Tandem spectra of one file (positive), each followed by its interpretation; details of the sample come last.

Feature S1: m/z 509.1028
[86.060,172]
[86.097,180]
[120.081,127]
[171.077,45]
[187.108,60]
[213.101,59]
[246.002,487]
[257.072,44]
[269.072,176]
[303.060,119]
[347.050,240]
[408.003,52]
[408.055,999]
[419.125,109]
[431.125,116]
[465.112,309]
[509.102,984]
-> Ion C20H26N2NaO8S2+, likely [M+Na]+ of C20H26N2O8S2; structure open. Class: Carboxylic acids and derivatives. This ion alone may not settle the call. (p = 0.93). It comes off at 2.2 min.
Annotated peaks: 509.102: precursor; 465.112: C19H26N2NaO6S2+ (CO2 lost); 431.125: C19H24N2NaO6S+ (CH2O2S lost); 419.125: C18H24N2NaO6S+ (C2H2O2S lost); 408.055: C16H19NNaO6S2+; 347.050: C14H16N2NaO3S2+; 257.072: C12H14N2NaOS+; 213.101: C13H13N2O+; 187.108: C8H15N2O3+; 171.077: C7H11N2O3+; 120.081: C8H10N+; 86.097: C5H12N+; 86.060: C4H8NO+

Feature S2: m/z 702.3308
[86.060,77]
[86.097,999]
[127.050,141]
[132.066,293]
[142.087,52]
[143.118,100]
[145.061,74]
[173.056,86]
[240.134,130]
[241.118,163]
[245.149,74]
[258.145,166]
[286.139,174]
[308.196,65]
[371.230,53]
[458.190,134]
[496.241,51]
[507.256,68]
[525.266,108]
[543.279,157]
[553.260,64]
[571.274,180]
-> Ion C29H48N7O13+, likely [M+H]+ of C29H47N7O13; structure open. Class: Carboxylic acids and derivatives. (p = 0.97). It comes off at 2.2 min.
Annotated peaks: 496.241: C22H34N5O8+; 458.190: C20H30N2O10+•; 371.230: C17H31N4O5+; 258.145: C11H20N3O4+; 245.149: C11H21N2O4+; 241.118: C11H17N2O4+; 240.134: C11H18N3O3+; 173.056: C6H9N2O4+; 145.061: C5H9N2O3+; 143.118: C7H15N2O+; 142.087: C7H12NO2+; 132.066: C5H10NO3+; 127.050: C5H7N2O2+; 86.097: C5H12N+; 86.060: C4H8NO+

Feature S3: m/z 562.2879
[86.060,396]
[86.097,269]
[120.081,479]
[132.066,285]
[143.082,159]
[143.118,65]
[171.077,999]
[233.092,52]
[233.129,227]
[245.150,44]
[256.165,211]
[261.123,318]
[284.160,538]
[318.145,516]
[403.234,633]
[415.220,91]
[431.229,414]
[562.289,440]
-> Ion C27H40N5O8+, likely [M+H]+ of C27H39N5O8; structure open. Class: Carboxylic acids and derivatives. (p = 0.98). It comes off at 2.4 min.
Annotated peaks: 562.289: precursor; 431.229: C22H31N4O5+; 318.145: C16H20N3O4+; 284.160: C13H22N3O4+; 261.123: C14H17N2O3+; 256.165: C12H22N3O3+; 245.150: C11H21N2O4+; 233.129: C13H17N2O2+; 233.092: C12H13N2O3+; 171.077: C7H11N2O3+; 143.118: C7H15N2O+; 143.082: C6H11N2O2+; 132.066: C5H10NO3+; 120.081: C8H10N+; 86.097: C5H12N+; 86.060: C4H8NO+

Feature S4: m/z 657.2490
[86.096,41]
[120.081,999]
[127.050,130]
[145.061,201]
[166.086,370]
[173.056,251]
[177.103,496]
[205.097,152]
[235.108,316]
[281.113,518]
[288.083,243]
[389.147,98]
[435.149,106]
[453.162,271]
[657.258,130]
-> Ion C30H37N6O11+, likely [M+H]+ of C30H36N6O11; structure open. Class: Polypeptides. (p = 0.97). It comes off at 2.5 min.
Annotated peaks: 657.258: precursor; 453.162: C19H25N4O9+; 435.149: C16H25N3O11+•; 389.147: C18H21N4O6+; 288.083: C10H14N3O7+; 281.113: C13H17N2O5+; 235.108: C12H15N2O3+; 205.097: C11H13N2O2+; 177.103: C10H13N2O+; 173.056: C6H9N2O4+; 166.086: C9H12NO2+; 145.061: C5H9N2O3+; 127.050: C5H7N2O2+; 120.081: C8H10N+; 86.096: C5H12N+
Ranked candidates for C30H36N6O11 [M+H]+: NCC(=O)NC(Cc1ccccc1)C(=O)NC(CC(=O)O)C(=O)NCC(=O)NC(CC(=O)O)C(=O)NC(Cc1ccccc1)C(=O)O (in silico) (0.20); NC(Cc1ccccc1)C(=O)NCC(=O)NC(CC(=O)O)C(=O)NCC(=O)NC(CC(=O)O)C(=O)NC(Cc1ccccc1)C(=O)O (in silico) (0.03); not listed (0.77)

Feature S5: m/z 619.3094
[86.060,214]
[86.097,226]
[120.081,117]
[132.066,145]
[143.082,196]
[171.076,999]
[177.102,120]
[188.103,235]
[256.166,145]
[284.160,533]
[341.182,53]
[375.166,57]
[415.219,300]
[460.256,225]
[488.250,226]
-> Ion C29H43N6O9+, likely [M+H]+ of C29H42N6O9; structure open. Class: Carboxylic acids and derivatives. (p = 1.00). It comes off at 2.5 min.
Annotated peaks: 488.250: C24H34N5O6+; 415.219: C18H31N4O7+; 341.182: C15H25N4O5+; 284.160: C13H22N3O4+; 256.166: C12H22N3O3+; 188.103: C7H14N3O3+; 177.102: C10H13N2O+; 171.076: C7H11N2O3+; 143.082: C6H11N2O2+; 132.066: C5H10NO3+; 120.081: C8H10N+; 86.097: C5H12N+; 86.060: C4H8NO+
Ranked candidates for C29H42N6O9 [M+H]+: CC(C)CC(NC(=O)CNC(=O)C1CC(O)CN1C(=O)C(Cc1ccccc1)NC(=O)CN)C(=O)N1CC(O)CC1C(=O)O (in silico) (0.12); CCC(C)C(NC(=O)CNC(=O)C1CC(O)CN1C(=O)C(Cc1ccccc1)NC(=O)CN)C(=O)N1CC(O)CC1C(=O)O (in silico) (0.03); not listed (0.85)

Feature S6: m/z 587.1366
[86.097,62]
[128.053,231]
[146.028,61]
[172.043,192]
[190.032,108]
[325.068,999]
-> No annotation. It comes off at 2.6 min.

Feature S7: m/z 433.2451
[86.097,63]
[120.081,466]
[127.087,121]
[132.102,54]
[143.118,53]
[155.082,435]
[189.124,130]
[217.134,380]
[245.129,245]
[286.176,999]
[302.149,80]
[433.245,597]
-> Ion C22H33N4O5+, likely [M+H]+ of C22H32N4O5; structure open. Class: Polypeptides. (p = 1.00). It comes off at 2.7 min.
Annotated peaks: 433.245: precursor; 302.149: C16H20N3O3+; 286.176: C13H24N3O4+; 245.129: C14H17N2O2+; 217.134: C13H17N2O+; 189.124: C8H17N2O3+; 155.082: C7H11N2O2+; 143.118: C7H15N2O+; 132.102: C6H14NO2+; 127.087: C6H11N2O+; 120.081: C8H10N+; 86.097: C5H12N+
Ranked candidates for C22H32N4O5 [M+H]+: CCC(C)C(NC(=O)CNC(=O)C1CCCN1C(=O)C(N)Cc1ccccc1)C(=O)O (in silico) (0.09); CC(C)CC(NC(=O)CNC(=O)C1CCCN1C(=O)C(N)Cc1ccccc1)C(=O)O (in silico) (0.05); not listed (0.86)

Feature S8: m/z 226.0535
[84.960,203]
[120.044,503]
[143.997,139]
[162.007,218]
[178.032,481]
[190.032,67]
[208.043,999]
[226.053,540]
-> Ion C10H12NO3S+, likely [M+H]+ of C10H11NO3S; structure open. (p = 0.94). It comes off at 2.8 min.
Annotated peaks: 226.053: precursor; 208.043: C10H10NO2S+ (H2O lost); 190.032: C10H8NOS+ (2 H2O lost); 178.032: C9H8NOS+ (CH4O2 lost); 120.044: C7H6NO+
Ranked candidates for C10H11NO3S [M+H]+: OCC1N=C(c2ccccc2O)SC1O (in silico) (0.05); Oc1ccccc1C1=NC(C(O)O)CS1 (in silico) (0.04); OCC1(O)CSC(c2ccccc2O)=N1 (in silico) (0.03); not listed (0.88)

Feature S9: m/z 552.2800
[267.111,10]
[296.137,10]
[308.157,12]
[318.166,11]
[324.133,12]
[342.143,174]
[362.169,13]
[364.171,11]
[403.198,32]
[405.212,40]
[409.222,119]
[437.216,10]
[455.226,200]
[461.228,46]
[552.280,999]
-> Ion C27H39N5NaO6+, likely [M+Na]+ of C27H39N5O6; structure open. Class: Polypeptides. (p = 1.00). It comes off at 2.8 min.
Annotated peaks: 552.280: precursor; 455.226: C22H32N4NaO5+ (C5H7NO lost); 437.216: C22H30N4NaO4+; 409.222: C21H30N4NaO3+; 403.198: C20H27N4O5+; 362.169: C16H25N3NaO5+; 342.143: C16H21N3NaO4+; 324.133: C16H19N3NaO3+; 318.166: C13H24N3O6+; 296.137: C15H19N3NaO2+; 267.111: C14H16N2NaO2+
Ranked candidates for C27H39N5O6 [M+Na]+: CC(C)CC(NC(=O)CNC(=O)C1CCCN1C(=O)C(N)Cc1ccccc1)C(=O)N1CCCC1C(=O)O (in silico) (0.05); CCC(C)C(NC(=O)CNC(=O)C1CCCN1C(=O)C(N)Cc1ccccc1)C(=O)N1CCCC1C(=O)O (in silico) (0.05); not listed (0.90)

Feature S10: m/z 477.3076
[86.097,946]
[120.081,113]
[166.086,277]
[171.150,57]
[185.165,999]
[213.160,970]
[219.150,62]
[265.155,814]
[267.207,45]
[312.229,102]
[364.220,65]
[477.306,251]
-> Ion C25H41N4O5+, likely [M+H]+ of C25H40N4O5; structure open. Class: Polypeptides. (p = 1.00). It comes off at 2.8 min.
Annotated peaks: 477.306: precursor; 312.229: C16H30N3O3+; 267.207: C15H27N2O2+; 265.155: C14H21N2O3+; 219.150: C13H19N2O+; 213.160: C11H21N2O2+; 185.165: C10H21N2O+; 171.150: C9H19N2O+; 166.086: C9H12NO2+; 120.081: C8H10N+; 86.097: C5H12N+
Ranked candidates for C25H40N4O5 [M+H]+: CC(C)CC(N)C(=O)NC(C(=O)NC(C(=O)NC(Cc1ccccc1)C(=O)O)C(C)C)C(C)C (in silico) (0.11); CCC(C)C(N)C(=O)NC(C(=O)NC(C(=O)NC(Cc1ccccc1)C(=O)O)C(C)C)C(C)C (in silico) (0.07); not listed (0.82)

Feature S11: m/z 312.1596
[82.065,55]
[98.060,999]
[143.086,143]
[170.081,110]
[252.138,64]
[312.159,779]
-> The ion is C19H22NO3+. (p = 0.99). It comes off at 2.9 min.
Annotated peaks: 312.159: precursor; 252.138: C17H18NO+ (C2H4O2 lost); 170.081: C8H12NO3+; 143.086: C11H11+; 98.060: C5H8NO+; 82.065: C5H8N+

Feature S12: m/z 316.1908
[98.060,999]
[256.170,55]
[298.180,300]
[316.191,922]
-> The ion is C19H26NO3+. (p = 1.00). It comes off at 3.0 min.
Annotated peaks: 316.191: precursor; 298.180: C19H24NO2+ (H2O lost); 256.170: C17H22NO+ (C2H4O2 lost); 98.060: C5H8NO+

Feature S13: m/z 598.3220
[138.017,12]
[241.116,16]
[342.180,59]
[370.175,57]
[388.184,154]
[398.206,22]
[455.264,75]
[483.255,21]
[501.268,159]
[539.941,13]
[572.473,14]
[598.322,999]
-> Ion C29H45N5NaO7+, likely [M+Na]+ of C29H45N5O7; structure open. Class: Polypeptides. (p = 0.99). It comes off at 3.1 min.
Annotated peaks: 598.322: precursor; 501.268: C24H38N4NaO6+ (C5H7NO lost); 388.184: C18H27N3NaO5+; 342.180: C19H24N3O3+; 241.116: C9H18N2NaO4+; 138.017: C4H5NNaO3+

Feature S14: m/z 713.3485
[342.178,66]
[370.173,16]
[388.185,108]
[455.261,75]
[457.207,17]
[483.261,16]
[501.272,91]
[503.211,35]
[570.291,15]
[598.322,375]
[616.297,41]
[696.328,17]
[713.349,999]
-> Ion C33H50N6NaO10+, likely [M+Na]+ of C33H50N6O10; structure open. (p = 0.98). It comes off at 3.1 min.

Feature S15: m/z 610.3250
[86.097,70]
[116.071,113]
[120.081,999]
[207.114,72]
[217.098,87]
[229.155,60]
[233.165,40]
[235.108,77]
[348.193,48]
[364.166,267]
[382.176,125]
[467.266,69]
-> Ion C32H44N5O7+, likely [M+H]+ of C32H43N5O7; structure open. (p = 0.99). It comes off at 3.2 min.
Annotated peaks: 467.266: C26H35N4O4+; 382.176: C21H24N3O4+; 364.166: C21H22N3O3+; 348.193: C18H26N3O4+; 235.108: C12H15N2O3+; 233.165: C14H21N2O+; 229.155: C11H21N2O3+; 217.098: C12H13N2O2+; 120.081: C8H10N+; 116.071: C5H10NO2+; 86.097: C5H12N+
Ranked candidates for C32H43N5O7 [M+H]+: CC(C)CC(NC(=O)C(Cc1ccccc1)NC(=O)C(CO)NC(=O)C(N)Cc1ccccc1)C(=O)N1CCCC1C(=O)O (in silico) (0.14); CCC(C)C(NC(=O)C(Cc1ccccc1)NC(=O)C(CO)NC(=O)C(N)Cc1ccccc1)C(=O)N1CCCC1C(=O)O (in silico) (0.10); not listed (0.76)

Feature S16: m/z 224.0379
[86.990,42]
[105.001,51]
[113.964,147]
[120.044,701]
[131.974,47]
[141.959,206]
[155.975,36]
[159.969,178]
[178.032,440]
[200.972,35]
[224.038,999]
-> [M+H]+ of C10H9NO3S: Dihydroaeruginoic acid, O=C(O)C1CSC(c2ccccc2O)=N1. Class: Carboxylic acids and derivatives. (p = 0.93). It comes off at 3.3 min.
Annotated peaks: 224.038: precursor; 178.032: C9H8NOS+ (CH2O2 lost); 141.959: C4NO3S+ (C6H10 lost); 131.974: C3H2NO3S+ (C7H8 lost); 120.044: C7H6NO+; 113.964: C3NO2S+; 105.001: C3H5O2S+; 86.990: C3H3OS+
Ranked candidates for C10H9NO3S [M+H]+: Dihydroaeruginoic acid, O=C(O)C1CSC(c2ccccc2O)=N1 (0.93); not listed (0.07)

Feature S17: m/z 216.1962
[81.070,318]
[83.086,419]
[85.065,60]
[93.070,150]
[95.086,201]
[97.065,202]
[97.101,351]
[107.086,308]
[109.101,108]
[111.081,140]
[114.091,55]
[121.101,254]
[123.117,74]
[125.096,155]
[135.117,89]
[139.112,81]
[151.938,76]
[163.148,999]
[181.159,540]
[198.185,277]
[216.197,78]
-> The ion is C12H26NO2+. (p = 1.00). It comes off at 3.4 min.
Annotated peaks: 216.197: precursor; 198.185: C12H24NO+ (H2O lost); 181.159: C12H21O+ (H2O + NH3 lost); 163.148: C12H19+ (2 H2O + NH3 lost); 139.112: C9H15O+ (C3H11NO lost); 135.117: C10H15+ (C2H11NO2 lost); 123.117: C9H15+ (C3H11NO2 lost); 121.101: C9H13+ (C3H13NO2 lost); 114.091: C6H12NO+; 111.081: C7H11O+; 109.101: C8H13+; 107.086: C8H11+; 97.101: C7H13+; 97.065: C6H9O+; 95.086: C7H11+; 93.070: C7H9+; 85.065: C5H9O+; 83.086: C6H11+; 81.070: C6H9+

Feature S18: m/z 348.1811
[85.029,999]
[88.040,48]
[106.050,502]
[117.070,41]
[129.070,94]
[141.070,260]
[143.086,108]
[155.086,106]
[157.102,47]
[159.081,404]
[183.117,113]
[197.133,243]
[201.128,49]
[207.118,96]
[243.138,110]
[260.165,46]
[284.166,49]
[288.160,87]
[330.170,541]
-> Ion C19H26NO5+, likely [M+H]+ of C19H25NO5; structure open. (p = 0.74). It comes off at 3.5 min.
Annotated peaks: 330.170: C19H24NO4+ (H2O lost); 288.160: C17H22NO3+ (C2H4O2 lost); 260.165: C16H22NO2+ (C3H4O3 lost); 243.138: C16H19O2+; 207.118: C16H15+; 201.128: C14H17O+; 197.133: C15H17+; 183.117: C14H15+; 159.081: C11H11O+; 157.102: C12H13+; 155.086: C12H11+; 143.086: C11H11+; 141.070: C11H9+; 129.070: C10H9+; 117.070: C9H9+; 106.050: C3H8NO3+; 88.040: C3H6NO2+; 85.029: C4H5O2+

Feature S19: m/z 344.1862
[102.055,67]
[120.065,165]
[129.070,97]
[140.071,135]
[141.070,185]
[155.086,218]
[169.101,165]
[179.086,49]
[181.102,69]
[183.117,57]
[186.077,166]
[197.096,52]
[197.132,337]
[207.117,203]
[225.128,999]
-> Best ion formula, uncertain: C20H26NO4+. (p = 0.69). It comes off at 3.5 min.
Annotated peaks: 225.128: C16H17O+; 207.117: C16H15+; 197.132: C15H17+; 197.096: C14H13O+; 186.077: C8H12NO4+; 183.117: C14H15+; 181.102: C14H13+; 179.086: C14H11+; 169.101: C13H13+; 155.086: C12H11+; 141.070: C11H9+; 140.071: C7H10NO2+; 129.070: C10H9+; 120.065: C4H10NO3+; 102.055: C4H8NO2+

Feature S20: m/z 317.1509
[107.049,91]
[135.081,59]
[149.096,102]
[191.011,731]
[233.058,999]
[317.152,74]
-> Ion C15H26O5P+, likely [M+H]+ of C15H25O5P; structure open. (p = 0.99). It comes off at 3.6 min.
Annotated peaks: 317.152: precursor; 233.058: C9H14O5P+ (C6H12 lost); 191.011: C6H8O5P+; 149.096: C10H13O+; 135.081: C9H11O+; 107.049: C7H7O+

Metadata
Organism: Pseudomonas sp. 1606 and Bacillus
Mass spectrometer: Q Exactive
Preparation in this study: Bacteria grown on solid KB agar; agar extracts analysed by LC-MS/MS on a Q Exactive.
Time: 48 h
Project: Pseud Bac interaction
